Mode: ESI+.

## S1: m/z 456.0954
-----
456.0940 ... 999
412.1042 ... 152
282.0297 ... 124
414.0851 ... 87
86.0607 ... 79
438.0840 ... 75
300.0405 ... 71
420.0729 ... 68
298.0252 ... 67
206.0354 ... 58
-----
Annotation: Formula C15H15ClFN9O5 ([M+H]+), rings plus double bonds: 12. No structure assigned. Eluted at 245 s.
Fragment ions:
86.0607 C4H8NO+
412.1042 C14H16ClFN9O3+ (loss of CO2)
414.0851 C13H14ClFN9O4+ (loss of C2H2O)
420.0729 C15H12ClFN9O3+ (loss of 2 H2O)
438.0840 C15H14ClFN9O4+ (loss of H2O)
456.0940 C15H16ClFN9O5+ precursor

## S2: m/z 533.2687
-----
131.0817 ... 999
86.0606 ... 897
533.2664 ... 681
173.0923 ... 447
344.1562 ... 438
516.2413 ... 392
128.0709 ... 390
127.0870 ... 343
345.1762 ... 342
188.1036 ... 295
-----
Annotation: Likely formula C20H36N8O9 ([M+H]+, ion C20H37N8O9+). Estimated probability 0.79. Eluted at 248 s.
Fragment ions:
86.0606 C4H8NO+
127.0870 C6H11N2O+
128.0709 C6H10NO2+
131.0817 C5H11N2O2+
173.0923 C7H13N2O3+
188.1036 C7H14N3O3+
344.1562 C13H22N5O6+
345.1762 C12H23N7O5+•
516.2413 C20H34N7O9+ (loss of NH3)
533.2664 C20H37N8O9+ precursor

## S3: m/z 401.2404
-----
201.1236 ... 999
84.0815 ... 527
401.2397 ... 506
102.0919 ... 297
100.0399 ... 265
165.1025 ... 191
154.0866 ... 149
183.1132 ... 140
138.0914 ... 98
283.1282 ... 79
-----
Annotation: Composition C18H33N4O6+; not identified further. Estimated probability 1.00. Eluted at 267 s.
Fragment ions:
84.0815 C5H10N+
100.0399 C4H6NO2+
102.0919 C5H12NO+
138.0914 C8H12NO+
154.0866 C8H12NO2+
165.1025 C9H13N2O+
183.1132 C9H15N2O2+
201.1236 C9H17N2O3+
401.2397 C18H33N4O6+ precursor

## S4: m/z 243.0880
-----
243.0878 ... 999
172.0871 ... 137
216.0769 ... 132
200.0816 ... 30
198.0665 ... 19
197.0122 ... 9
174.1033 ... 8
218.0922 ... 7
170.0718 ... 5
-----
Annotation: Composition C12H11N4O2+; not identified further. Possibly formed in the source. Estimated probability 1.00. Eluted at 347 s.
Fragment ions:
172.0871 C10H10N3+ (loss of C2HNO2)
198.0665 C11H8N3O+ (loss of CH3NO)
200.0816 C11H10N3O+ (loss of HNCO)
216.0769 C11H10N3O2+ (loss of HCN)
243.0878 C12H11N4O2+ precursor

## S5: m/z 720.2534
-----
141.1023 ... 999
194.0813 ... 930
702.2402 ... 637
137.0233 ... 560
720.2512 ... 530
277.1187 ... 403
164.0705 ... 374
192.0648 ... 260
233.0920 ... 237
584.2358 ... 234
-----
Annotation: Ion C33H38ClF3N7O6+; neutral C33H37ClF3N7O6, RDBE 17; structure open. Eluted at 447 s.
Fragment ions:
141.1023 C7H13N2O+
702.2402 C33H36ClF3N7O5+ (loss of H2O)
720.2512 C33H38ClF3N7O6+ precursor

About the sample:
MS platform: Q Exactive
Dose: 100 uM iron
Material: siderophore standard mixture
Run type: standard
Data set: Iron titration into siderophore standards - negative ionization
